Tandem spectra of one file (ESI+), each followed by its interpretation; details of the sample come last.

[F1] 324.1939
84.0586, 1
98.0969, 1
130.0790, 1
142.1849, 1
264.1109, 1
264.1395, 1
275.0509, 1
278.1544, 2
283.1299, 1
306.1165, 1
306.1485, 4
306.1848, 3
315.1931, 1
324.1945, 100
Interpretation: Unknown. tR 298 s.

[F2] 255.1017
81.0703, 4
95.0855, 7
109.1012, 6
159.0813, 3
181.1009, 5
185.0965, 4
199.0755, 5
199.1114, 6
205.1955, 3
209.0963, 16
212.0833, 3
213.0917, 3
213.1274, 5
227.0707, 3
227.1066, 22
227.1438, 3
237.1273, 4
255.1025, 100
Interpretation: Ion formula C16H15O3+; adduct and structure open. Confidence 1.00. tR 325 s.
Peaks:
- 81.0703 C6H9+
- 159.0813 C11H11O+
- 181.1009 C14H13+
- 185.0965 C13H13O+
- 199.0755 C13H11O2+
- 199.1114 C14H15O+
- 209.0963 C15H13O+
- 212.0833 C14H12O2+•
- 213.0917 C14H13O2+
- 227.0707 C14H11O3+
- 227.1066 C15H15O2+
- 255.1025 precursor

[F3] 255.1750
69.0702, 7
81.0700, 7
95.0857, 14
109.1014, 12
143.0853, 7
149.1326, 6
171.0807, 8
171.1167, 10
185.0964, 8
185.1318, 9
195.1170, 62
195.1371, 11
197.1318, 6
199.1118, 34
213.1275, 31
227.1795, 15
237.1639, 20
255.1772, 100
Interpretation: Not annotated. tR 347 s.

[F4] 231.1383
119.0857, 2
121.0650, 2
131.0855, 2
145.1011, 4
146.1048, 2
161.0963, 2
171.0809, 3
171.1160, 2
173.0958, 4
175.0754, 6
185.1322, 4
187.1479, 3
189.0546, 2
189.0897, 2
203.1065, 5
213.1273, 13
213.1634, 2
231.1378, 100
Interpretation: Ion formula C15H19O2+; adduct and structure open. Confidence 1.00. tR 300 s.
Peaks:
- 119.0857 C9H11+
- 121.0650 C8H9O+
- 131.0855 C10H11+
- 145.1011 C11H13+
- 161.0963 C11H13O+
- 171.0809 C12H11O+
- 171.1160 C13H15+
- 173.0958 C12H13O+
- 175.0754 C11H11O2+
- 185.1322 C14H17+
- 187.1479 C14H19+
- 203.1065 C13H15O2+
- 213.1273 C15H17O+
- 231.1378 precursor

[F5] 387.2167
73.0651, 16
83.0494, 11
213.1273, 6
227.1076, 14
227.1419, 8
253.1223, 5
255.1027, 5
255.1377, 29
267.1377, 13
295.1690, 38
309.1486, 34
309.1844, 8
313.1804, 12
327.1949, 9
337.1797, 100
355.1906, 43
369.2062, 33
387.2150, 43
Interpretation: Ion formula C23H31O5+; adduct and structure open. Confidence 1.00. tR 338 s.
Peaks:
- 73.0651 C4H9O+
- 83.0494 C5H7O+
- 213.1273 C15H17O+
- 227.1076 C15H15O2+
- 253.1223 C17H17O2+
- 255.1377 C17H19O2+
- 267.1377 C18H19O2+
- 295.1690 C20H23O2+
- 309.1486 C20H21O3+
- 309.1844 C21H25O2+
- 313.1804 C20H25O3+
- 327.1949 C21H27O3+
- 337.1797 C22H25O3+
- 355.1906 C22H27O4+
- 369.2062 C23H29O4+
- 387.2150 precursor

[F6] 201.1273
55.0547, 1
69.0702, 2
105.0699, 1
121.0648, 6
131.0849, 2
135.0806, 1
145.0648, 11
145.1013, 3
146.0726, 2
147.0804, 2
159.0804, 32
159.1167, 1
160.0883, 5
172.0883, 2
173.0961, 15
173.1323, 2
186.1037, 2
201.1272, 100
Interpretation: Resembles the [M+H-H2O]+ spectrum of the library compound (Cc1ccc2c(c1)C1(C(C)C)CCC2(C)OO1, m/z 215.1430); the precursor differs by -CH2. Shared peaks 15, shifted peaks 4. Ion formula C14H17O+. The scaffold is a hypothesis. tR 324 s.
Peaks:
- 55.0547 C4H7+
- 69.0702 C5H9+
- 105.0699 C8H9+
- 121.0648 C8H9O+
- 131.0849 C10H11+
- 135.0806 C9H11O+
- 145.0648 C10H9O+
- 145.1013 C11H13+
- 147.0804 C10H11O+
- 159.0804 C11H11O+
- 159.1167 C12H15+
- 160.0883 C11H12O+•
- 173.0961 C12H13O+
- 173.1323 C13H17+
- 201.1272 precursor

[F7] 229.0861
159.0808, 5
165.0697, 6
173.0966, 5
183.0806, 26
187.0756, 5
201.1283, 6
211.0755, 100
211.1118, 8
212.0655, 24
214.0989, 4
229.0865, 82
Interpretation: Ion C14H13O3+, likely [M+H]+ of C14H12O3; structure open. Confidence 0.89. tR 274 s.
Peaks:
- 159.0808 C11H11O+
- 165.0697 C13H9+
- 173.0966 C12H13O+
- 183.0806 C13H11O+
- 187.0756 C12H11O2+
- 211.0755 C14H11O2+
- 229.0865 precursor

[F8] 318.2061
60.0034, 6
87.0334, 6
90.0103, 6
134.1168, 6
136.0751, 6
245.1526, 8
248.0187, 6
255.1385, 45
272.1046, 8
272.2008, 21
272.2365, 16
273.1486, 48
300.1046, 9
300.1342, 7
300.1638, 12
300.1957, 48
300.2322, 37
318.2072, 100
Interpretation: Ion formula C19H28NO3+; adduct and structure open. Confidence 0.98. tR 295 s.
Peaks:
- 134.1168 C6H16NO2+
- 136.0751 C8H10NO+
- 245.1526 C16H21O2+
- 255.1385 C17H19O2+
- 272.2008 C18H26NO+
- 273.1486 C17H21O3+
- 300.1957 C19H26NO2+
- 318.2072 precursor

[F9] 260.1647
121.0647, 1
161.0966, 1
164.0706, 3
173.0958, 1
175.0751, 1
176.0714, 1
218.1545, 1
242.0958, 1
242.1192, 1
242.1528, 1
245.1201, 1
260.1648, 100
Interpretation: Ion formula C16H22NO2+; adduct and structure open. Confidence 0.95. tR 269 s.
Peaks:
- 121.0647 C8H9O+
- 161.0966 C11H13O+
- 164.0706 C9H10NO2+
- 173.0958 C12H13O+
- 175.0751 C11H11O2+
- 176.0714 C10H10NO2+
- 218.1545 C14H20NO+
- 260.1648 precursor

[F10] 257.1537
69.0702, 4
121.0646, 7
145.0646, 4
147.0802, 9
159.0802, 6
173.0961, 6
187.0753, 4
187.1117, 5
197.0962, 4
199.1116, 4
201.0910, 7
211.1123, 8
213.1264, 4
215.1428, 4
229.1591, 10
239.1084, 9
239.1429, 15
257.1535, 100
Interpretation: Ion formula C17H21O2+; adduct and structure open. Confidence 1.00. tR 315 s.
Peaks:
- 69.0702 C5H9+
- 121.0646 C8H9O+
- 145.0646 C10H9O+
- 147.0802 C10H11O+
- 159.0802 C11H11O+
- 173.0961 C12H13O+
- 187.0753 C12H11O2+
- 187.1117 C13H15O+
- 197.0962 C14H13O+
- 199.1116 C14H15O+
- 201.0910 C13H13O2+
- 211.1123 C15H15O+
- 215.1428 C15H19O+
- 229.1591 C16H21O+
- 239.1429 C17H19O+
- 257.1535 precursor
Chance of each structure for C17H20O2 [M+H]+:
- 8,8,10a-trimethyl-6,7,9,10-tetrahydrophenanthrene-3,5-dione, CC1(C)CCC(=O)C2=C1CCC1(C)C=CC(=O)C=C21 (0.15)
- C=C(C)C1CC(=O)C(C)=C(c2ccccc2OC)C1 (0.03)
- CC1(C)C(=O)C=CC2(C)c3ccc(O)cc3CCC12 (in silico) (0.03)
- not listed (0.79)

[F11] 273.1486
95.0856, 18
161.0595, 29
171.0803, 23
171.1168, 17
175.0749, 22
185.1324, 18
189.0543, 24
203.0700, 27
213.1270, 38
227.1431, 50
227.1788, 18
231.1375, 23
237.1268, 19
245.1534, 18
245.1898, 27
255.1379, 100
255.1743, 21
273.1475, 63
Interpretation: Ion formula C17H21O3+; adduct and structure open. Confidence 1.00. tR 323 s.
Peaks:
- 95.0856 C7H11+
- 161.0595 C10H9O2+
- 171.0803 C12H11O+
- 171.1168 C13H15+
- 175.0749 C11H11O2+
- 185.1324 C14H17+
- 189.0543 C11H9O3+
- 203.0700 C12H11O3+
- 213.1270 C15H17O+
- 227.1431 C16H19O+
- 231.1375 C15H19O2+
- 237.1268 C17H17O+
- 245.1534 C16H21O2+
- 255.1379 C17H19O2+
- 273.1475 precursor

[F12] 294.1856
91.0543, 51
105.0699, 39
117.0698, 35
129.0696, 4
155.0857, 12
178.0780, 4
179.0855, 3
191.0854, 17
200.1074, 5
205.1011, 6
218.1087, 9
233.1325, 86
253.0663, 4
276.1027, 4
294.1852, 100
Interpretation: Ion formula C20H24NO+; adduct and structure open. Confidence 1.00. tR 271 s.
Peaks:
- 91.0543 C7H7+
- 105.0699 C8H9+
- 117.0698 C9H9+
- 129.0696 C10H9+
- 155.0857 C12H11+
- 191.0854 C15H11+
- 200.1074 C13H14NO+
- 205.1011 C16H13+
- 218.1087 C17H14+•
- 233.1325 C18H17+
- 294.1852 precursor

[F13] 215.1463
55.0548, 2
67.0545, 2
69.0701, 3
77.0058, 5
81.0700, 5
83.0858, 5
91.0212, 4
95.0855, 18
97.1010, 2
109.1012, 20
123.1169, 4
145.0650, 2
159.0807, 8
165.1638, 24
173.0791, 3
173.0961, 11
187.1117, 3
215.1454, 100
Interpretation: Ion formula C12H23OS+; adduct and structure open. Confidence 1.00. tR 270 s.
Peaks:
- 55.0548 C4H7+
- 67.0545 C5H7+
- 69.0701 C5H9+
- 77.0058 C2H5OS+
- 81.0700 C6H9+
- 83.0858 C6H11+
- 91.0212 C3H7OS+
- 95.0855 C7H11+
- 97.1010 C7H13+
- 109.1012 C8H13+
- 123.1169 C9H15+
- 165.1638 C12H21+
- 215.1454 precursor

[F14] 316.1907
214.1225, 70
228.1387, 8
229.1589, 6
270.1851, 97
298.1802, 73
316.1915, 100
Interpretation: Ion C19H26NO3+, likely [M+H]+ of C19H25NO3; structure open. Confidence 0.91. tR 319 s.
Peaks:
- 214.1225 C14H16NO+
- 228.1387 C15H18NO+
- 229.1589 C16H21O+
- 270.1851 C18H24NO+
- 298.1802 C19H24NO2+
- 316.1915 precursor

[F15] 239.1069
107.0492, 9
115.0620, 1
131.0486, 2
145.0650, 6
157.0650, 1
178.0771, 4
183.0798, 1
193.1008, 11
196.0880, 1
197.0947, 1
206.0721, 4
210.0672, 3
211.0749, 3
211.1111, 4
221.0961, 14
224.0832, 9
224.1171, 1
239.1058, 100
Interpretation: Ion formula C16H15O2+; adduct and structure open. Confidence 1.00. tR 276 s.
Peaks:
- 107.0492 C7H7O+
- 131.0486 C9H7O+
- 145.0650 C10H9O+
- 157.0650 C11H9O+
- 178.0771 C14H10+•
- 183.0798 C13H11O+
- 193.1008 C15H13+
- 206.0721 C15H10O+•
- 210.0672 C14H10O2+•
- 211.0749 C14H11O2+
- 211.1111 C15H15O+
- 221.0961 C16H13O+
- 224.0832 C15H12O2+•
- 239.1058 precursor

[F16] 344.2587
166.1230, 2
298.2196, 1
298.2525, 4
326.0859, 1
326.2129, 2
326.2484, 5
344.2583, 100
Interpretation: Ion formula C22H34NO2+; adduct and structure open. Confidence 0.99. tR 280 s.
Peaks:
- 166.1230 C10H16NO+
- 298.2525 C21H32N+
- 326.2484 C22H32NO+
- 344.2583 precursor
Chance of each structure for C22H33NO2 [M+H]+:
- CCN1CC2(C)CCCC34C1C(CC23)C12CCC=C(C)C1OC(O)C24 (0.28)
- not listed (0.72)

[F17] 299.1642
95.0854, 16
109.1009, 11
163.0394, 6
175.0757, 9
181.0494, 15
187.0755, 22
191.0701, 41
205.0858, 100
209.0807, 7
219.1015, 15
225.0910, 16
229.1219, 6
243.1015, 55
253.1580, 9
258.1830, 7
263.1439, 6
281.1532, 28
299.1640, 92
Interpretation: Ion formula C19H23O3+; adduct and structure open. Confidence 0.98. tR 337 s.
Peaks:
- 95.0854 C7H11+
- 109.1009 C8H13+
- 163.0394 C9H7O3+
- 175.0757 C11H11O2+
- 187.0755 C12H11O2+
- 191.0701 C11H11O3+
- 205.0858 C12H13O3+
- 219.1015 C13H15O3+
- 225.0910 C15H13O2+
- 229.1219 C15H17O2+
- 243.1015 C15H15O3+
- 253.1580 C18H21O+
- 263.1439 C19H19O+
- 281.1532 C19H21O2+
- 299.1640 precursor

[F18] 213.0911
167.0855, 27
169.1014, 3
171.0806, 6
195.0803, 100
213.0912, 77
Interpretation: Ion formula C14H13O2+; adduct and structure open. Confidence 1.00. tR 321 s.
Peaks:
- 167.0855 C13H11+
- 171.0806 C12H11O+
- 195.0803 C14H11O+
- 213.0912 precursor

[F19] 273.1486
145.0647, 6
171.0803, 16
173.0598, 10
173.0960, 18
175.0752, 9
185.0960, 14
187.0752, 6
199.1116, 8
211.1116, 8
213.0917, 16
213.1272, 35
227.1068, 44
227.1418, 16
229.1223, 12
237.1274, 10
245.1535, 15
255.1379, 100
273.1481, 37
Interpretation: Ion formula C17H21O3+; adduct and structure open. Confidence 1.00. tR 294 s.
Peaks:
- 145.0647 C10H9O+
- 171.0803 C12H11O+
- 173.0598 C11H9O2+
- 173.0960 C12H13O+
- 175.0752 C11H11O2+
- 185.0960 C13H13O+
- 187.0752 C12H11O2+
- 199.1116 C14H15O+
- 211.1116 C15H15O+
- 213.0917 C14H13O2+
- 213.1272 C15H17O+
- 227.1068 C15H15O2+
- 229.1223 C15H17O2+
- 237.1274 C17H17O+
- 245.1535 C16H21O2+
- 255.1379 C17H19O2+
- 273.1481 precursor

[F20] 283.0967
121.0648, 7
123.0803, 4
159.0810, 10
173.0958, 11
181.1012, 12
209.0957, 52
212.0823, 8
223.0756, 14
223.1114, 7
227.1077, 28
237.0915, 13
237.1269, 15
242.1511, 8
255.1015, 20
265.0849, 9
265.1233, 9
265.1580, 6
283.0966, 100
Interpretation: Ion formula C17H15O4+; adduct and structure open. Confidence 1.00. tR 304 s.
Peaks:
- 121.0648 C8H9O+
- 159.0810 C11H11O+
- 181.1012 C14H13+
- 209.0957 C15H13O+
- 212.0823 C14H12O2+•
- 223.0756 C15H11O2+
- 227.1077 C15H15O2+
- 237.0915 C16H13O2+
- 255.1015 C16H15O3+
- 283.0966 precursor
Chance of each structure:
- COc1ccc(-c2c(C)c3ccc(O)cc3oc2=O)cc1 as [M+H]+ (0.12)
- CC1(C)C2=CC3CC2(C2OC1C=CC2=O)C1C(=O)OC(=O)C31 as [M+H-H2O]+ (0.03)
- not listed (0.85)

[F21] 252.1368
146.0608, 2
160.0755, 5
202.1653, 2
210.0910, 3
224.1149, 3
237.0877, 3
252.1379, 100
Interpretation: Unassigned. tR 308 s.

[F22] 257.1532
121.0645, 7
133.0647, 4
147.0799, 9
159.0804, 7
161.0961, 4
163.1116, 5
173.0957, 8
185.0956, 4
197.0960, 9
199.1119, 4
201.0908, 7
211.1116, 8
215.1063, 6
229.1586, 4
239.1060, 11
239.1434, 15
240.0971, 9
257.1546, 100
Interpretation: Ion formula C17H21O2+; adduct and structure open. Confidence 0.98. tR 291 s.
Peaks:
- 121.0645 C8H9O+
- 133.0647 C9H9O+
- 147.0799 C10H11O+
- 159.0804 C11H11O+
- 161.0961 C11H13O+
- 163.1116 C11H15O+
- 173.0957 C12H13O+
- 185.0956 C13H13O+
- 197.0960 C14H13O+
- 199.1119 C14H15O+
- 201.0908 C13H13O2+
- 211.1116 C15H15O+
- 215.1063 C14H15O2+
- 229.1586 C16H21O+
- 239.1434 C17H19O+
- 257.1546 precursor
Chance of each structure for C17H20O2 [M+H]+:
- CC1(C)C(=O)C=CC2(C)c3ccc(O)cc3CCC12 (in silico) (0.10)
- C#CC1(C)CCC2C(O1)c1ccccc1OC2(C)C (0.05)
- not listed (0.85)

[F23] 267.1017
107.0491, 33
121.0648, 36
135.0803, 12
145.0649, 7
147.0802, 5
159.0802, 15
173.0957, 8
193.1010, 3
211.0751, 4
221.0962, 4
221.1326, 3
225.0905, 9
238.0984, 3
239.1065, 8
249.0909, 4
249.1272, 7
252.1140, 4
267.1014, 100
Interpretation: Ion formula C17H15O3+; adduct and structure open. Confidence 0.99. tR 303 s.
Peaks:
- 107.0491 C7H7O+
- 121.0648 C8H9O+
- 135.0803 C9H11O+
- 145.0649 C10H9O+
- 147.0802 C10H11O+
- 159.0802 C11H11O+
- 193.1010 C15H13+
- 211.0751 C14H11O2+
- 221.0962 C16H13O+
- 225.0905 C15H13O2+
- 239.1065 C16H15O2+
- 249.0909 C17H13O2+
- 267.1014 precursor

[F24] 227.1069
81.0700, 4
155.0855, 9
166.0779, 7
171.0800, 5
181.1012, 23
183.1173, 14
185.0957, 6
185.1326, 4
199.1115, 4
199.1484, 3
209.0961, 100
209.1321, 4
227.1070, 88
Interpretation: Ion formula C15H15O2+; adduct and structure open. Confidence 1.00. tR 345 s.
Peaks:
- 155.0855 C12H11+
- 171.0800 C12H11O+
- 181.1012 C14H13+
- 183.1173 C14H15+
- 185.0957 C13H13O+
- 209.0961 C15H13O+
- 227.1070 precursor

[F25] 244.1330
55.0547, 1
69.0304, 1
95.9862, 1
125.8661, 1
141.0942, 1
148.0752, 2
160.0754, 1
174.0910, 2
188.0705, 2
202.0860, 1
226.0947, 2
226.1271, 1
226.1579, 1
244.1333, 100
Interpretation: Ion formula C15H18NO2+; adduct and structure open. Confidence 0.99. tR 287 s.
Peaks:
- 55.0547 C4H7+
- 148.0752 C9H10NO+
- 160.0754 C10H10NO+
- 174.0910 C11H12NO+
- 188.0705 C11H10NO2+
- 202.0860 C12H12NO2+
- 244.1333 precursor

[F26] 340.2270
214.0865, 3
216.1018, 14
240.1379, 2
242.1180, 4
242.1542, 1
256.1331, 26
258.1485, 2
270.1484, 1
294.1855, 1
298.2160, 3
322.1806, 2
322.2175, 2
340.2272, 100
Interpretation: Ion C22H30NO2+, likely [M+H]+ of C22H29NO2; structure open. Confidence 0.79. tR 333 s.
Peaks:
- 214.0865 C13H12NO2+
- 216.1018 C13H14NO2+
- 240.1379 C16H18NO+
- 242.1180 C15H16NO2+
- 242.1542 C16H20NO+
- 256.1331 C16H18NO2+
- 258.1485 C16H20NO2+
- 294.1855 C20H24NO+
- 298.2160 C20H28NO+
- 322.2175 C22H28NO+
- 340.2272 precursor
Chance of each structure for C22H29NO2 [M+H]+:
- Cc1nc2c(C(C)C)cc3c(c2o1)C1(C)CCCC(C)(C)C1CC3=O (in silico) (0.16)
- C=C1CCCC23C4=C(CC2(C)C(C)CCC13C)C(=O)C=C(NC)C4=O (0.08)
- not listed (0.76)

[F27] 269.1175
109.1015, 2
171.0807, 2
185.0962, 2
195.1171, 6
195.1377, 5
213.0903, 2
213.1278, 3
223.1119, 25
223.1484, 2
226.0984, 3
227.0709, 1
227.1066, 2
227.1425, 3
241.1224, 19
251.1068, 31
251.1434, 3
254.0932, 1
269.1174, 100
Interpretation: Ion formula C17H17O3+; adduct and structure open. Confidence 1.00. tR 344 s.
Peaks:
- 171.0807 C12H11O+
- 185.0962 C13H13O+
- 195.1171 C15H15+
- 213.0903 C14H13O2+
- 213.1278 C15H17O+
- 223.1119 C16H15O+
- 226.0984 C15H14O2+•
- 227.0709 C14H11O3+
- 227.1066 C15H15O2+
- 241.1224 C16H17O2+
- 251.1068 C17H15O2+
- 269.1174 precursor

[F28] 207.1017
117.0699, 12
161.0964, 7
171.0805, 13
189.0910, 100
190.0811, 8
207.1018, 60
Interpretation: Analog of Butylidenephthalide (CCCC=C1OC(=O)c2ccccc21); mass difference +18.0106, +H2O. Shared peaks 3, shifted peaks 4. Ion formula C12H15O3+. Likely change: water added: a hydrated form, or a less dehydrated ion of the same compound. The formula is firmer than the structure. tR 276 s.
Peaks:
- 117.0699 C9H9+
- 161.0964 C11H13O+
- 171.0805 C12H11O+
- 189.0910 C12H13O2+
- 207.1018 precursor

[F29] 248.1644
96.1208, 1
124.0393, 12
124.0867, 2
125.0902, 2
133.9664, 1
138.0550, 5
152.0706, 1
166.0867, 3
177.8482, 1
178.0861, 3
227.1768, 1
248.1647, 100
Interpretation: Ion C15H22NO2+, likely [M+H]+ of C15H21NO2; structure open. Confidence 0.95. tR 286 s.
Peaks:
- 124.0393 C6H6NO2+
- 138.0550 C7H8NO2+
- 152.0706 C8H10NO2+
- 166.0867 C9H12NO2+
- 178.0861 C10H12NO2+
- 248.1647 precursor
Chance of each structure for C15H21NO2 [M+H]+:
- C=CC1CC(C)CC(C)C1c1c(O)cc[nH]c1=O (0.16)
- CC1CCC2C(C1)c1c(cc[nH]c1=O)OC2(C)C (0.07)
- CC1CC(C)C2c3c(cc[nH]c3=O)OC(C)C2C1 (0.07)
- C=CC1CC(C)CC(C)C1c1cn(O)ccc1=O (in silico) (0.06)
- not listed (0.64)

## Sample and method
Source given for the study: environmental samples
Mass spectrometer: Q Exactive
Sample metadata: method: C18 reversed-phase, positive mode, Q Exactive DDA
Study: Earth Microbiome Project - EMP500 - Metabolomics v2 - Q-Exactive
